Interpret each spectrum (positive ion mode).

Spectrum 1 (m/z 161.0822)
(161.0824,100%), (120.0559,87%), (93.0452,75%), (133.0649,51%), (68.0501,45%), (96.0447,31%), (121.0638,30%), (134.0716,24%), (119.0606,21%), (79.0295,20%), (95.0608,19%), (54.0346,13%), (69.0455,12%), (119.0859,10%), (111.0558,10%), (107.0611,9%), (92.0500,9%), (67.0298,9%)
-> Ion formula C8H9N4+; adduct and structure open. Retention time: 10 s.
Annotated peaks: 54.0346: C3H4N+; 67.0298: C3H3N2+ loss of C5H6N2; 68.0501: C4H6N+ loss of C4H3N3; 69.0455: C3H5N2+ loss of C5H4N2; 79.0295: C4H3N2+ loss of C4H6N2; 92.0500: C6H6N+ loss of C2H3N3; 93.0452: C5H5N2+ loss of C3H4N2; 95.0608: C5H7N2+ loss of C3H2N2; 107.0611: C6H7N2+ loss of C2H2N2; 119.0606: C7H7N2+ loss of CH2N2; 120.0559: C6H6N3+ loss of C2H3N; 121.0638: C6H7N3+•; 134.0716: C7H8N3+ loss of HCN; 161.0824: C8H9N4+ precursor

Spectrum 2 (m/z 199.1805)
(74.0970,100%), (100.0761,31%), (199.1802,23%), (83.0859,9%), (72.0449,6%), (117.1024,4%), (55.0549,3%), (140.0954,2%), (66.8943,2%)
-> Likely formula C11H22N2O ([M+H]+, ion C11H23N2O+). Retention time: 11 s.
Candidates for C11H22N2O [M+H]+, with the chance of each: 3-cyclohexyl-1,1-diethylurea, CCN(CC)C(=O)NC1CCCCC1 0.20; other 0.80
Annotated peaks: 72.0449: C3H6NO+; 74.0970: C4H12N+; 83.0859: C6H11+; 100.0761: C5H10NO+ loss of C6H13N; 117.1024: C5H13N2O+ loss of C6H10; 199.1802: C11H23N2O+ precursor

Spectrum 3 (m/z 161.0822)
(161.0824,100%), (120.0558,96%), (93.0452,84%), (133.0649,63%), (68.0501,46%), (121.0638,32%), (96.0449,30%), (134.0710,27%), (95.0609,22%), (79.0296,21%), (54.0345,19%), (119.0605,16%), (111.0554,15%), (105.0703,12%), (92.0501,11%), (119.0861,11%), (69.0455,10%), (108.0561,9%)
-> Ion formula C8H9N4+; adduct and structure open. Retention time: 15 s.
Annotated peaks: 54.0345: C3H4N+; 68.0501: C4H6N+ loss of C4H3N3; 69.0455: C3H5N2+ loss of C5H4N2; 79.0296: C4H3N2+ loss of C4H6N2; 92.0501: C6H6N+ loss of C2H3N3; 93.0452: C5H5N2+ loss of C3H4N2; 95.0609: C5H7N2+ loss of C3H2N2; 108.0561: C5H6N3+ loss of C3H3N; 119.0605: C7H7N2+ loss of CH2N2; 120.0558: C6H6N3+ loss of C2H3N; 121.0638: C6H7N3+•; 161.0824: C8H9N4+ precursor

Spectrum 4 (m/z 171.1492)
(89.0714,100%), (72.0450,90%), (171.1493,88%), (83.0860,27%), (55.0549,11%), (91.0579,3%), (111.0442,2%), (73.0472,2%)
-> Likely formula C9H18N2O ([M+H]+, ion C9H19N2O+). Retention time: 16 s.
Candidates for C9H18N2O [M+H]+, with the chance of each: 3-Cyclohexyl-1,1-dimethylurea, CN(C)C(=O)NC1CCCCC1 0.14; other 0.86
Annotated peaks: 55.0549: C4H7+; 72.0450: C3H6NO+ loss of C6H13N; 83.0860: C6H11+ loss of C3H8N2O; 89.0714: C3H9N2O+ loss of C6H10; 171.1493: C9H19N2O+ precursor

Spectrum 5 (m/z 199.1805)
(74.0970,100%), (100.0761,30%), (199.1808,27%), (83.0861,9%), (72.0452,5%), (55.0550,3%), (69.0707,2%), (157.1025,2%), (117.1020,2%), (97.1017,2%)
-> Likely formula C11H22N2O ([M+H]+, ion C11H23N2O+). Retention time: 17 s.
Candidates for C11H22N2O [M+H]+, with the chance of each: 3-cyclohexyl-1,1-diethylurea, CCN(CC)C(=O)NC1CCCCC1 0.20; other 0.80
Annotated peaks: 72.0452: C3H6NO+; 74.0970: C4H12N+; 83.0861: C6H11+; 100.0761: C5H10NO+ loss of C6H13N; 199.1808: C11H23N2O+ precursor

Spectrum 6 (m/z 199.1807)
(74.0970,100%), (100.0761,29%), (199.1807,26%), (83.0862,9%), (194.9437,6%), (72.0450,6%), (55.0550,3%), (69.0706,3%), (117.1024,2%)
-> Likely formula C11H22N2O ([M+H]+, ion C11H23N2O+). Retention time: 27 s.
Candidates for C11H22N2O [M+H]+, with the chance of each: 3-cyclohexyl-1,1-diethylurea, CCN(CC)C(=O)NC1CCCCC1 0.20; other 0.80
Annotated peaks: 72.0450: C3H6NO+; 74.0970: C4H12N+; 83.0862: C6H11+; 100.0761: C5H10NO+ loss of C6H13N; 199.1807: C11H23N2O+ precursor

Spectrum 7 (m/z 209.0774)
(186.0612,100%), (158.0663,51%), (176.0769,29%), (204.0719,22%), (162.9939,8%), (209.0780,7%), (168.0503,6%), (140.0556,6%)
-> Unknown. Retention time: 30 s.

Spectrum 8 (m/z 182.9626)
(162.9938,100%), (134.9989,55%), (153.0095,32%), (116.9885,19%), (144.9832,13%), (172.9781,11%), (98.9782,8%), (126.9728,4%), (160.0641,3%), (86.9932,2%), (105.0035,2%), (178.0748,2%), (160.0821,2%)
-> Unknown. Retention time: 32 s.

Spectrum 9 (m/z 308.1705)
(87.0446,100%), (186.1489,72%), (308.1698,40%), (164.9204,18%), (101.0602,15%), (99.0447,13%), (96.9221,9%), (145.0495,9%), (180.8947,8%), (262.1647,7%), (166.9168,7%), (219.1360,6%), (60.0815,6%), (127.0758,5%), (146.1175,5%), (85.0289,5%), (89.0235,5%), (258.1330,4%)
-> Best ion formula, uncertain: C13H26NO7+. Retention time: 40 s.
Annotated peaks: 60.0815: C3H10N+; 85.0289: C4H5O2+; 87.0446: C4H7O2+; 89.0235: C3H5O3+; 99.0447: C5H7O2+; 101.0602: C5H9O2+; 127.0758: C7H11O2+; 145.0495: C6H9O4+; 146.1175: C7H16NO2+; 186.1489: C10H20NO2+; 308.1698: C13H26NO7+ precursor

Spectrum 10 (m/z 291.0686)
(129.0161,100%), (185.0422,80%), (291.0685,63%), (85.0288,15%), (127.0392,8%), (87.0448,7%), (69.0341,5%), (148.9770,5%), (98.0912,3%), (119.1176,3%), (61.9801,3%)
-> Likely formula C9H16O9 ([M+Na]+, ion C9H16NaO9+). Retention time: 45 s.
Candidates for C9H16O9 [M+Na]+, with the chance of each: 2-(beta-mannosyl)-glyceric acid, O=C(O)C(CO)OC1OC(CO)C(O)C(O)C1O 0.16; beta-mannosylglycerate, O=C(OC1OC(CO)C(O)C(O)C1O)C(O)CO 0.04; other 0.80
Annotated peaks: 69.0341: C4H5O+; 85.0288: C4H5O2+; 87.0448: C4H7O2+; 127.0392: C6H7O3+; 129.0161: C3H6NaO4+; 185.0422: C6H10NaO5+; 291.0685: C9H16NaO9+ precursor

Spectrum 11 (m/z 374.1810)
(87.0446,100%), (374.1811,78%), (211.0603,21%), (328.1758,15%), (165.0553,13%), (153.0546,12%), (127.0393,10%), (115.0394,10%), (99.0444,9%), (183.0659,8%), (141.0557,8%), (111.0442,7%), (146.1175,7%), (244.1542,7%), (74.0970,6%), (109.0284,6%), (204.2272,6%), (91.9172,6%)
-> Ion formula C17H28NO8+; adduct and structure open. Retention time: 45 s.
Annotated peaks: 74.0970: C4H12N+; 87.0446: C4H7O2+; 99.0444: C5H7O2+; 109.0284: C6H5O2+; 111.0442: C6H7O2+; 115.0394: C5H7O3+; 127.0393: C6H7O3+; 141.0557: C7H9O3+; 146.1175: C7H16NO2+; 153.0546: C8H9O3+; 165.0553: C9H9O3+; 183.0659: C9H11O4+; 211.0603: C10H11O5+; 244.1542: C12H22NO4+; 328.1758: C16H26NO6+ loss of CH2O2; 374.1811: C17H28NO8+ precursor

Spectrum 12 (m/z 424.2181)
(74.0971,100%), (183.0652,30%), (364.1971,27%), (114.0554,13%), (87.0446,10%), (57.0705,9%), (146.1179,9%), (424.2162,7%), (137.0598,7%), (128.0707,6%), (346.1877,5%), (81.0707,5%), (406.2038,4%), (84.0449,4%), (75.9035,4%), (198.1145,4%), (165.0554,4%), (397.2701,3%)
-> Level 4: C18H34NO10+. Retention time: 51 s.
Annotated peaks: 57.0705: C4H9+; 74.0971: C4H12N+; 81.0707: C6H9+; 87.0446: C4H7O2+; 114.0554: C5H8NO2+; 128.0707: C6H10NO2+; 137.0598: C8H9O2+; 146.1179: C7H16NO2+; 183.0652: C9H11O4+; 346.1877: C16H28NO7+ loss of C2H6O3; 364.1971: C16H30NO8+ loss of C2H4O2; 424.2162: C18H34NO10+ precursor

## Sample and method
Source given for the study: environmental samples
Mass spectrometer: Q Exactive HF
Preparation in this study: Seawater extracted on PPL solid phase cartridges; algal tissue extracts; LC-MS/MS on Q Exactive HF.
Material: algal tissue extract
Setting: kelp forest site 1
Dataset: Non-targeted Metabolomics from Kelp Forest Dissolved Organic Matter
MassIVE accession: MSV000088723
